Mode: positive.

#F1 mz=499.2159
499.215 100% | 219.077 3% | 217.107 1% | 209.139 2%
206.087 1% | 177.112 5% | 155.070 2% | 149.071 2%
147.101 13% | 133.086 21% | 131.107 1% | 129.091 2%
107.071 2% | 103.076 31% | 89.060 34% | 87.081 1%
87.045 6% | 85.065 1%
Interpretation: Likely formula C22H36O11 ([M+Na]+, ion C22H36NaO11+). Class: Carboxylic acids and derivatives. This ion alone may not settle the call. Confidence 0.92. Elutes at 4.4 min.
Annotated peaks: 85.065: C5H9O+ | 87.045: C4H7O2+ | 89.060: C4H9O2+ | 103.076: C5H11O2+ | 107.071: C4H11O3+ | 129.091: C7H13O2+ | 131.107: C7H15O2+ | 147.101: C7H15O3+ | 177.112: C8H17O4+ | 209.139: C9H21O5+ | 217.107: C10H17O5+ | 499.215: precursor

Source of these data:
Species: Homo sapiens
Mass spectrometer: Q Exactive
Study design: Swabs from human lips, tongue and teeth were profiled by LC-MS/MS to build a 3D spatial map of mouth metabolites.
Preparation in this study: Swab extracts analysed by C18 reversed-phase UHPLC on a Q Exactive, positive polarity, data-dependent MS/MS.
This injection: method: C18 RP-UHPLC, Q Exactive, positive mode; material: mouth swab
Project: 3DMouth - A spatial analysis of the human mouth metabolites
Tags: Human, Swab, Mouth, Teeth
Repository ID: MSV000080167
